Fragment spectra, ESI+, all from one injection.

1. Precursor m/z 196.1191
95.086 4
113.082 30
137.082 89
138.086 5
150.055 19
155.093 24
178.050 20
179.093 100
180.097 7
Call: Ion C8H14N5O+, likely [M+H]+ of C8H13N5O; structure open. Retention 10 s.
Assigned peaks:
  m/z 179.093 C8H11N4O+
  m/z 155.093 C6H11N4O+
  m/z 137.082 C6H9N4+
  m/z 113.082 C4H9N4+

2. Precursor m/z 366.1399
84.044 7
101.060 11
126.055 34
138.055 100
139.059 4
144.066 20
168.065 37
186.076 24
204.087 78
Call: Gal.beta.1-4GlcNAc, CC(=O)NC1C(O)OC(CO)C(OC2OC(CO)C(O)C(O)C2O)C1O or a close isomer (C14H25NO11, [M+H-H2O]+). Class: Organooxygen compounds. Retention 32 s.
Candidates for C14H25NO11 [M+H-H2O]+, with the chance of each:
  Glycan Lacto-N-biose, CC(=O)NC1C(O)OC(CO)C(O)C1OC1OC(CO)C(O)C(O)C1O (0.06)
  Gal.beta.1-4GlcNAc, CC(=O)NC1C(O)OC(CO)C(OC2OC(CO)C(O)C(O)C2O)C1O (0.04)
  not listed (0.90)
Assigned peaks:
  m/z 204.087 C8H14NO5+
  m/z 186.076 C8H12NO4+
  m/z 168.065 C8H10NO3+
  m/z 144.066 C6H10NO3+
  m/z 138.055 C7H8NO2+
  m/z 126.055 C6H8NO2+
  m/z 101.060 C5H9O2+
  m/z 84.044 C4H6NO+

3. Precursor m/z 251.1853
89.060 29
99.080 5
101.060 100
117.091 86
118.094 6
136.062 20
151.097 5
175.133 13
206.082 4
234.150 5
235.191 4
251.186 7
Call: Ion C12H27O5+, likely [M+H]+ of C12H26O5; structure open. Class: Organooxygen compounds. Retention 33 s.
Candidates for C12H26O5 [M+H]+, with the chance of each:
  1-(2-methoxyethoxy)-3-[3-(2-methoxyethoxy)propoxy]propane, COCCOCCCOCCCOCCOC (0.07)
  Tetrapropylene glycol, CC(O)COC(C)COC(C)COC(C)CO (0.04)
  not listed (0.89)
Assigned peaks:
  m/z 251.186 precursor
  m/z 175.133 C9H19O3+
  m/z 151.097 C6H15O4+
  m/z 117.091 C6H13O2+
  m/z 101.060 C5H9O2+
  m/z 99.080 C6H11O+
  m/z 89.060 C4H9O2+

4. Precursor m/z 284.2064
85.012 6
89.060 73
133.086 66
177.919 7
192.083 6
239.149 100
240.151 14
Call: Ion C12H30NO6+, likely [M+NH4]+ of C12H26O6; structure open. Class: Organooxygen compounds. Retention 35 s.
Candidates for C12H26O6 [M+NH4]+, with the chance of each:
  3,6,9,12,15-Pentaoxaheptadecan-1-ol, CCOCCOCCOCCOCCOCCO (0.44)
  not listed (0.56)
Assigned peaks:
  m/z 239.149 C10H23O6+
  m/z 133.086 C6H13O3+
  m/z 89.060 C4H9O2+

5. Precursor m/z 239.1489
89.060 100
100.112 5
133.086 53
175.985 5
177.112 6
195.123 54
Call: Composition C10H23O6+; not identified further. Possibly formed in the source. Retention 36 s.
Assigned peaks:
  m/z 195.123 C8H19O5+
  m/z 177.112 C8H17O4+
  m/z 133.086 C6H13O3+
  m/z 89.060 C4H9O2+

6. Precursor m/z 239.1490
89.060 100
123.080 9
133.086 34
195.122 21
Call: Composition C10H23O6+; not identified further. Retention 175 s.
Assigned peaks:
  m/z 195.122 C8H19O5+
  m/z 133.086 C6H13O3+
  m/z 123.080 C8H11O+
  m/z 89.060 C4H9O2+

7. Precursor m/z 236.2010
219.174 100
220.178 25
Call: Composition C15H26NO+; not identified further. Retention 201 s.
Candidates, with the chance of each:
  2-(aminomethyl)-3,5-ditert-butyl-phenol, CC(C)(C)c1cc(O)c(CN)c(C(C)(C)C)c1 as [M+H]+ (0.24)
  3,5-Di-tert-butylbenzaldehyde, CC(C)(C)c1cc(C=O)cc(C(C)(C)C)c1 as [M+NH4]+ (0.21)
  4-(aminomethyl)-2,6-ditert-butylphenol, CC(C)(C)c1cc(CN)cc(C(C)(C)C)c1O as [M+H]+ (0.10)
  not listed (0.45)
Assigned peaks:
  m/z 219.174 C15H23O+

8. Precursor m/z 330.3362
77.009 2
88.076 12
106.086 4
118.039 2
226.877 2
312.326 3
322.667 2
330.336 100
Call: Composition C20H44NO2+; not identified further. Retention 217 s.
Assigned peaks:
  m/z 330.336 precursor
  m/z 312.326 C20H42NO+

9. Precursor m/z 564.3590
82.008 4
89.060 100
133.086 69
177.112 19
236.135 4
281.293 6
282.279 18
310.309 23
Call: Composition C24H54NO13+; not identified further. Class: Organooxygen compounds. Retention 227 s.
Assigned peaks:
  m/z 310.309 C20H40NO+
  m/z 282.279 C18H36NO+
  m/z 177.112 C8H17O4+
  m/z 133.086 C6H13O3+
  m/z 89.060 C4H9O2+

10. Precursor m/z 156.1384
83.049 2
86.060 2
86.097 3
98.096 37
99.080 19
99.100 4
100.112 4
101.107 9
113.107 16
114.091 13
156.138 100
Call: Ion C9H18NO+, likely [M+H]+ of C9H17NO; structure open. Retention 230 s.
Assigned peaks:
  m/z 156.138 precursor
  m/z 114.091 C6H12NO+
  m/z 100.112 C6H14N+
  m/z 99.080 C6H11O+
  m/z 98.096 C6H12N+
  m/z 86.097 C5H12N+
  m/z 86.060 C4H8NO+
  m/z 83.049 C5H7O+

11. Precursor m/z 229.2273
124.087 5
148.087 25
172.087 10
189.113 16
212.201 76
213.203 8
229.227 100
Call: Ion C13H29N2O+, likely [M+H]+ of C13H28N2O; structure open. Retention 241 s.
Candidates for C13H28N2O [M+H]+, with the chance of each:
  N-(3-aminopropyl)decanamide, CCCCCCCCCC(=O)NCCCN (0.12)
  N-(2-aminoethyl)undecanamide, CCCCCCCCCCC(=O)NCCN (0.06)
  CCCCCCCNC(=O)CCCCCN (in silico) (0.03)
  not listed (0.79)
Assigned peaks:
  m/z 229.227 precursor
  m/z 212.201 C13H26NO+

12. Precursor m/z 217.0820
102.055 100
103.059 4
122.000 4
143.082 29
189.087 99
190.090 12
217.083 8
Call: Ion C8H13N2O5+, likely [M+H]+ of C8H12N2O5; structure open. Class: Carboxylic acids and derivatives. Retention 363 s.
Candidates, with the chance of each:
  2-[4-(carboxymethyl)-3-oxopiperazin-1-yl]acetic acid, O=C(O)CN1CCN(CC(=O)O)C(=O)C1 as [M+H]+ (0.19)
  Ethylenediaminetriacetic acid, O=C(O)CNCCN(CC(=O)O)CC(=O)O as [M+H-H2O]+ (0.13)
  CC(C(=O)O)N1CC(C(=O)O)NCC1=O as [M+H]+ (in silico) (0.03)
  not listed (0.65)
Assigned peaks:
  m/z 217.083 precursor
  m/z 189.087 C7H13N2O4+
  m/z 143.082 C6H11N2O2+
  m/z 102.055 C4H8NO2+

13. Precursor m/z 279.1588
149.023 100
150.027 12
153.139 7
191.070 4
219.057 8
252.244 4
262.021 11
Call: Ion C16H23O4+, likely [M+H]+ of C16H22O4; structure open. Class: Benzene and substituted derivatives. Retention 736 s.
Candidates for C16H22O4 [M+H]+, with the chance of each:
  Dibutyl phthalate, CCCCOC(=O)c1ccccc1C(=O)OCCCC (0.30)
  Diisobutyl phthalate, CC(C)COC(=O)c1ccccc1C(=O)OCC(C)C (0.05)
  Octyl hydrogen phthalate, CCCCCCCCOC(=O)c1ccccc1C(=O)O (0.04)
  not listed (0.61)
Assigned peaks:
  m/z 191.070 C11H11O3+
  m/z 149.023 C8H5O3+

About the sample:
Instrument: Q Exactive
Sample: method: HILIC positive DDA Q Exactive; run type: blank
Title: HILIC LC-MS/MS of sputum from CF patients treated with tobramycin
Keywords: Cystic fibrosis, HILIC, Sputum
